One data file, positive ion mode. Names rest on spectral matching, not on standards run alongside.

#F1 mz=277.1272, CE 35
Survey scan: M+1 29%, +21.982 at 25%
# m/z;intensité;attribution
68.9967;8;C3HO2+
105.0177;12;C3H5O4+
111.0071;5;C5H3O3+
115.0384;4;C5H7O3+
129.0177;18;C5H5O4+
133.0490;37;C5H9O4+
139.0020;8;
157.0126;3;
157.0489;100;C7H9O4+
Assignment: Putatively Triethyl citrate (C12H20O7, [M+H]+): CCOC(=O)CC(O)(CC(=O)OCC)C(=O)OCC. RT = 108 s

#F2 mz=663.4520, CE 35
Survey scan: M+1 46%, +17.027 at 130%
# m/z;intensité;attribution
251.0457;8;C12H12O4P+
327.0767;89;C18H16O4P+
383.1401;100;C22H24O4P+
439.2021;95;C26H32O4P+
495.2643;93;C30H40O4P+
551.3264;43;C34H48O4P+
607.3886;41;C38H56O4P+
663.4511;23;precursor
Assignment: Composition C42H64O4P+; not identified further. Class: Organic phosphoric acids and derivatives. RT = 97 s

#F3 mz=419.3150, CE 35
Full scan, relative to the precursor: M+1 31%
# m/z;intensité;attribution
71.0851;58;C5H11+
77.1055;13;
81.0998;11;
85.1007;26;C6H13+
106.9665;11;
113.0221;12;C5H5O3+
119.8417;12;
129.0153;12;
149.0227;100;C8H5O3+
170.1798;12;
209.8243;11;
218.9398;13;
222.0362;13;
371.6983;15;
Assignment: Composition C26H43O4+; not identified further. Class: Benzene and substituted derivatives. RT = 5 s.
Ranked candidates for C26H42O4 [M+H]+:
  0.21 Maxacalcitol, C=C1C(=CC=C2CCCC3(C)C2CCC3C(C)OCCC(C)(C)O)CC(O)CC1O
  0.79 something else

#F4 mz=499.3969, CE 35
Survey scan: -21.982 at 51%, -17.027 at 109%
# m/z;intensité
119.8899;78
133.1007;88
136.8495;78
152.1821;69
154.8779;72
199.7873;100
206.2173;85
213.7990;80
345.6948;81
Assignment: No confident match or formula. RT = 104 s

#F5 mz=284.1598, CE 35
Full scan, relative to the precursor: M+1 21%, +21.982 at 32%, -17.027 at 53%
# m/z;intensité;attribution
69.0695;17;C5H9+
70.0648;13;C4H8N+
72.0804;10;C4H10N+
86.0959;17;C5H12N+
97.9375;8;
113.0704;20;C5H9N2O+
114.0544;19;C5H8NO2+
124.1117;15;C8H14N+
125.0705;54;C6H9N2O+
128.0699;12;C6H10NO2+
153.0650;15;C7H9N2O2+
153.1380;56;C9H17N2+
181.1328;100;C10H17N2O+
269.0680;9;
Assignment: Best ion formula, uncertain: C13H22N3O4+. Another ion of the same compound would help confirm this. RT = 155 s

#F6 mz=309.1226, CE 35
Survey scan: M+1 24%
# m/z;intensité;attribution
58.0799;7;
59.0488;46;C3H7O+
63.0353;7;
126.9008;7;
170.0476;7;
180.8471;8;
213.9972;7;
247.0858;66;C16H11N2O+
249.1013;98;C16H13N2O+
263.1171;14;C17H15N2O+
291.1119;100;C18H15N2O2+
309.1231;22;precursor
Assignment: Likely formula C18H16N2O3 ([M+H]+, ion C18H17N2O3+). RT = 155 s

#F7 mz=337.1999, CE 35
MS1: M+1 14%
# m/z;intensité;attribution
69.0695;20;C5H9+
79.0539;15;C6H7+
81.0694;32;C6H9+
83.0851;15;C6H11+
85.0643;21;C5H9O+
89.0592;23;
93.0695;16;C7H9+
111.0798;39;C7H11O+
127.0749;17;C7H11O2+
133.1007;35;C10H13+
149.0955;100;C10H13O+
151.0964;21;C6H15O4+
153.0903;28;C9H13O2+
171.1008;29;C9H15O3+
Assignment: Likely formula C19H28O5 ([M+H]+, ion C19H29O5+). RT = 104 s.
Ranked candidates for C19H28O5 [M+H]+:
  0.11 COC(=O)CC1CCC2(CC1)OOC1(O2)C2CC3CC(C2)CC1C3
  0.89 something else

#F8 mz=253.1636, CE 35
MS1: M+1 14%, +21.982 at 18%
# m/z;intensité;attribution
55.0539;17;C4H7+
59.0490;18;C3H7O+
89.0592;100;C4H9O2+
91.0197;15;
98.9836;37;
103.0383;36;C4H7O3+
143.8613;14;
198.9183;16;
Assignment: Likely formula C11H24O6 ([M+H]+, ion C11H25O6+). RT = 154 s.
Ranked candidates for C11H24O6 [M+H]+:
  0.09 2,5,8,11,14-Pentaoxahexadecan-16-ol, COCCOCCOCCOCCOCCO
  0.03 COCCOCCOCOCCOCCOC
  0.88 something else

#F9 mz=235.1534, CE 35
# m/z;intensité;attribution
55.0539;5;C4H7+
57.0696;9;C4H9+
59.0489;7;C3H7O+
69.0696;4;
85.1008;6;C6H13+
89.0593;13;C4H9O2+
98.0114;3;
101.0592;100;C5H9O2+
108.0128;3;
118.1190;3;
Assignment: Likely formula C11H22O5 ([M+H]+, ion C11H23O5+). RT = 112 s

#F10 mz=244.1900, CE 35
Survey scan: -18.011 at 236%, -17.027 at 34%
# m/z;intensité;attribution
55.0539;100;C4H7+
67.0539;50;C5H7+
69.0695;57;C5H9+
79.0539;52;C6H7+
81.0696;78;C6H9+
83.0851;99;C6H11+
93.0694;65;C7H9+
95.0851;67;C7H11+
97.1009;54;C7H13+
107.0853;26;C8H11+
121.1004;63;C9H13+
131.0845;27;C10H11+
163.1478;64;C12H19+
181.1581;40;C12H21O+
Assignment: Composition C13H26NO3+; not identified further. RT = 103 s

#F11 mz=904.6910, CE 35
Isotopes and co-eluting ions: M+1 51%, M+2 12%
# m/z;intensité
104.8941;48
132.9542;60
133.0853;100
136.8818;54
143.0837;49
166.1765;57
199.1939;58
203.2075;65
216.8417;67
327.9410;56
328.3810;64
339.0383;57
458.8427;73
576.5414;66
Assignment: Not annotated. RT = 26 s

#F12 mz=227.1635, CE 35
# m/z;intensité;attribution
69.0696;21;C5H9+
71.0488;38;C4H7O+
93.0696;33;C7H9+
95.0852;26;C7H11+
99.0434;26;C5H7O2+
100.1117;34;
105.0697;23;C8H9+
107.0850;24;C8H11+
109.1007;100;C8H13+
121.1006;22;C9H13+
123.0800;45;C8H11O+
125.0956;37;C8H13O+
133.1007;28;C10H13+
151.1112;44;C10H15O+
Assignment: Likely formula C13H22O3 ([M+H]+, ion C13H23O3+). RT = 122 s.
Ranked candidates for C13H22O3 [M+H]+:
  0.17 6,6-dimethyl-2,5,10-undecanetrione, CC(=O)CCCC(C)(C)C(=O)CCC(C)=O
  0.07 4,5-Dihydroblumenol A, CC(O)C=CC1(O)C(C)CC(=O)CC1(C)C
  0.04 CC1=CC(=O)CC(C)(C)C1CCC(O)CO
  0.72 something else

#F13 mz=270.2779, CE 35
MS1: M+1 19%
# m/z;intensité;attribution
57.0696;22;C4H9+
71.0851;14;C5H11+
88.9109;5;
92.0824;4;
102.0908;5;C5H12NO+
158.1532;29;C9H20NO+
221.0823;4;
221.9819;5;
270.2782;100;precursor
Assignment: Likely formula C17H35NO ([M+H]+, ion C17H36NO+). RT = 102 s.
Ranked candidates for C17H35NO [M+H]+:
  0.28 N,N-bis(2-ethylhexyl)formamide, CCCCC(CC)CN(C=O)CC(CC)CCCC
  0.06 N,N-dioctylformamide, CCCCCCCCN(C=O)CCCCCCCC
  0.04 N-octylnonanamide, CCCCCCCCNC(=O)CCCCCCCC
  0.62 something else

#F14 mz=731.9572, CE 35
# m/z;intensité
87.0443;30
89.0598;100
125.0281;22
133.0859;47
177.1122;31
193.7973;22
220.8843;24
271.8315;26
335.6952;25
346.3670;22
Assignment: Not annotated. RT = 60 s

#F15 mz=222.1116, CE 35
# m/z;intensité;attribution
65.0382;7;C5H5+
105.0694;4;
121.0278;11;C7H5O2+
139.0384;6;C7H7O3+
149.0226;100;C8H5O3+
222.1116;57;precursor
Assignment: Composition C12H16NO3+; not identified further. RT = 130 s

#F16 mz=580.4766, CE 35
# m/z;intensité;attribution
85.1008;27;C6H13+
87.0437;16;C4H7O2+
89.0593;100;
97.1007;15;C7H13+
101.0592;20;C5H9O2+
116.1574;12;
117.0908;14;C6H13O2+
133.0852;28;
177.1120;12;
209.1498;11;
288.2896;14;
329.3051;20;
371.3501;12;C23H47O3+
580.4774;21;precursor
Assignment: Composition C31H66NO8+; not identified further. RT = 98 s

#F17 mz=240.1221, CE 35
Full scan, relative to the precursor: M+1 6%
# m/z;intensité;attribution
112.0387;8;C5H6NO2+
140.0336;4;C6H6NO3+
141.0415;4;
142.0493;100;C6H8NO3+
240.1221;18;precursor
Assignment: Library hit: Dihydroisoflavipucine; C12H17NO4; [M+H]+; Cc1cc2c(c(=O)[nH]1)OC(C(O)CC(C)C)O2. RT = 148 s

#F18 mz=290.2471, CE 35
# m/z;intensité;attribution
61.8937;13;
78.0652;12;
174.8800;16;
219.1734;100;C15H23O+
260.9119;14;
264.7993;15;
Assignment: Composition C19H32NO+; not identified further. RT = 141 s

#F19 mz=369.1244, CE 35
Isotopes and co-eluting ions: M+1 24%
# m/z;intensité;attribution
91.0538;6;C7H7+
165.0695;7;C13H9+
166.0770;15;C13H10+•
168.2121;4;
177.8192;3;
179.0847;3;C14H11+
181.1005;6;C14H13+
256.1243;4;C20H16+•
261.0663;11;C14H14O3P+
279.0775;5;C14H16O4P+
303.9656;4;
369.1247;100;precursor
Assignment: Likely formula C21H21O4P ([M+H]+, ion C21H22O4P+). Class: Organic phosphoric acids and derivatives. RT = 102 s.
Ranked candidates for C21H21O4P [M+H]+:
  0.30 Tri-o-tolyl phosphate, Cc1ccccc1OP(=O)(Oc1ccccc1C)Oc1ccccc1C
  0.22 Tris(4-methylphenyl) phosphate, Cc1ccc(OP(=O)(Oc2ccc(C)cc2)Oc2ccc(C)cc2)cc1
  0.21 Tri-m-Tolyl Phosphate, Cc1cccc(OP(=O)(Oc2cccc(C)c2)Oc2cccc(C)c2)c1
  0.27 something else

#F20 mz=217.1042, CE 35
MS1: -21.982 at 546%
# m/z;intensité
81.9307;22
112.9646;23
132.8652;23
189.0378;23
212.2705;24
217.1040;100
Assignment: No annotation. RT = 15 s

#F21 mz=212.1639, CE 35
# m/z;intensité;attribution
55.0539;95;C4H7+
57.0696;36;C4H9+
67.0539;51;C5H7+
69.0695;100;C5H9+
81.0695;68;C6H9+
82.0528;37;
83.0851;66;C6H11+
93.0695;76;C7H9+
97.0643;57;C6H9O+
107.0853;36;C8H11+
149.1320;75;C11H17+
166.1584;49;C11H20N+
197.1317;84;
204.8905;38;
Assignment: Composition C12H22NO2+; not identified further. RT = 130 s

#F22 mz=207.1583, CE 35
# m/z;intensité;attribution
55.0540;7;C4H7+
57.0333;6;C3H5O+
57.0696;23;C4H9+
59.0488;36;C3H7O+
73.0644;100;C4H9O+
78.9619;4;
80.9675;4;
89.0592;38;C4H9O2+
102.0026;4;
177.0405;4;
Assignment: Likely formula C10H22O4 ([M+H]+, ion C10H23O4+). Class: Organooxygen compounds. RT = 115 s.
Ranked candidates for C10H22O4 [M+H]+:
  0.23 COCC(C)OCC(C)OCC(C)O
  0.05 3-[3-(3-methoxypropoxy)propoxy]propan-1-ol, COCCCOCCCOCCCO
  0.03 1-[1-(2-methoxypropoxy)propan-2-yloxy]propan-2-ol, COC(C)COCC(C)OCC(C)O
  0.69 something else

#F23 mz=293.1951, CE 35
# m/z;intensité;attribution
57.9683;71;
67.0539;100;C5H7+
95.0850;87;C7H11+
121.1007;89;C9H13+
277.2155;79;
Assignment: Composition C14H29O6+; not identified further. RT = 112 s

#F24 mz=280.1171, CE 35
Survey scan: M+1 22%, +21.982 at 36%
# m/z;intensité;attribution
145.0414;6;
149.0238;7;
166.9004;8;
175.0982;11;C11H13NO+•
205.0850;13;C12H13O3+
205.2293;7;
219.0560;7;
220.0596;11;C11H10NO4+
234.1116;100;C13H16NO3+
280.1166;24;precursor
Assignment: Likely formula C14H17NO5 ([M+H]+, ion C14H18NO5+). RT = 135 s.
Ranked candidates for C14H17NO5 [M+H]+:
  0.10 COc1cc2c(cc1OC)CC(=O)N(CC(=O)O)CC2 (in silico)
  0.04 COc1cc2c(cc1OC)C1(O)COCC(=O)N1CC2
  0.86 something else

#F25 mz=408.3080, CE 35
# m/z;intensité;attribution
71.0852;41;C5H11+
85.1007;27;C6H13+
87.0436;12;C4H7O2+
89.0592;100;
103.0386;18;C4H7O3+
133.0854;44;
151.0956;8;C6H15O4+
163.0957;7;C7H15O4+
177.1115;8;
191.0905;8;
195.1219;82;
241.2152;57;C15H29O2+
373.2943;22;
391.3416;52;
Assignment: Level 4: C22H43NO4 | [M+Na]+. RT = 107 s

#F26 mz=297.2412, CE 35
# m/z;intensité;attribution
57.0697;58;C4H9+
62.9195;44;
67.0539;100;C5H7+
69.0697;85;C5H9+
81.0696;94;C6H9+
93.0693;52;C7H9+
95.0850;95;C7H11+
95.1287;43;
121.1005;66;C9H13+
177.8064;47;
182.0285;42;
279.2301;70;C18H31O2+
Assignment: Composition C18H33O3+; not identified further. RT = 111 s

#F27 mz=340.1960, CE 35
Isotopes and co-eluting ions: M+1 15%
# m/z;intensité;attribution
87.0436;67;C4H7O2+
89.0592;36;C4H9O2+
103.0384;100;C4H7O3+
131.0694;15;C6H11O3+
133.0855;27;C6H13O3+
195.1205;13;
290.9499;13;
308.8029;14;
340.1958;29;precursor
Assignment: Composition C14H30NO8+; not identified further. RT = 147 s.
Ranked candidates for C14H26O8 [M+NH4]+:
  0.13 1,4,7,10,13,16,19-heptaoxacyclohenicosan-2-one, O=C1COCCOCCOCCOCCOCCOCCO1
  0.05 C=COCCOCCOCCOCCOCCOCC(=O)O
  0.03 CC(C)(C)OC(=O)COCCOCCOCCOCC(=O)O
  0.79 something else

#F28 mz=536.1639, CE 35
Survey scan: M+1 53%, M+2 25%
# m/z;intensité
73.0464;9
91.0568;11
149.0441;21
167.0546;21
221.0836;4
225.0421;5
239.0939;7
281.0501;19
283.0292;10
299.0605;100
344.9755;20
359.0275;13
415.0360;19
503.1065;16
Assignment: No annotation. RT = 97 s

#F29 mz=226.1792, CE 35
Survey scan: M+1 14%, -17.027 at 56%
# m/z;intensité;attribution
55.0540;25;C4H7+
67.0539;36;C5H7+
69.0696;39;C5H9+
79.0539;47;C6H7+
81.0695;100;C6H9+
91.0537;25;C7H7+
93.0695;53;C7H9+
95.0851;82;C7H11+
107.0851;46;C8H11+
121.1007;29;C9H13+
131.0851;22;C10H11+
163.1478;22;C12H19+
173.1318;60;C13H17+
226.1793;21;precursor
Assignment: Composition C13H24NO2+; not identified further. RT = 102 s

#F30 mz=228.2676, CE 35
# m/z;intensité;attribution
55.0540;11;C4H7+
57.0696;9;C4H9+
60.0804;15;C3H10N+
95.0851;8;
104.9885;5;
121.1389;4;
228.2678;100;precursor
Assignment: Composition C15H34N+; not identified further. Class: Organonitrogen compounds. RT = 138 s

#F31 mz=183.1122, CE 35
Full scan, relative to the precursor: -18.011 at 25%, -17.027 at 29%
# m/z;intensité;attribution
51.0792;7;
56.9215;7;
72.9367;13;
90.9471;8;
97.0755;100;C5H9N2+
98.0596;76;C5H8NO+
113.9631;35;
113.9894;7;
114.0907;26;C6H12NO+
131.9736;10;
139.0860;65;C7H11N2O+
141.9584;9;
172.7936;8;
183.1120;16;precursor
Assignment: Composition C9H15N2O2+; not identified further. RT = 140 s

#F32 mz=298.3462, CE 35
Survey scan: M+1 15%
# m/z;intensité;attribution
57.0695;3;C4H9+
69.0694;1;C5H9+
72.0804;2;C4H10N+
74.0960;13;C4H12N+
87.0436;2;
89.0592;1;
122.0975;1;
124.8412;1;
159.8057;1;
298.3456;100;precursor
Assignment: Composition C20H44N+; not identified further. Class: Organonitrogen compounds. RT = 135 s

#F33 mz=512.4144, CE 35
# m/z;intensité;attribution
89.0591;100;C4H9O2+
90.8913;29;
104.9623;28;
133.0853;64;C6H13O3+
177.1109;33;C8H17O4+
238.0754;31;
256.0909;28;
283.2643;33;
327.2000;77;C14H31O8+
444.6584;30;
Assignment: Likely formula C26H54O8 ([M+NH4]+, ion C26H58NO8+). RT = 152 s.
Ranked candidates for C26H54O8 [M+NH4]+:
  0.30 Dodecylheptaglycol, CCCCCCCCCCCCOCCOCCOCCOCCOCCOCCOCCO
  0.05 CCCCCCCCCCC(C)OCCOCCOCCOCCOCCOCCOCCO (in silico)
  0.65 something else

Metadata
Organism or sample type: Homo sapiens
Mass spectrometer: Obitrap ID-X Tribrid
Clinical group: deceased body donor
Material: tibial bone
Time: 834 days post-mortem
Decomposition stage: Skeletonised
Method: HILIC, positive ESI, metabolomics
Project: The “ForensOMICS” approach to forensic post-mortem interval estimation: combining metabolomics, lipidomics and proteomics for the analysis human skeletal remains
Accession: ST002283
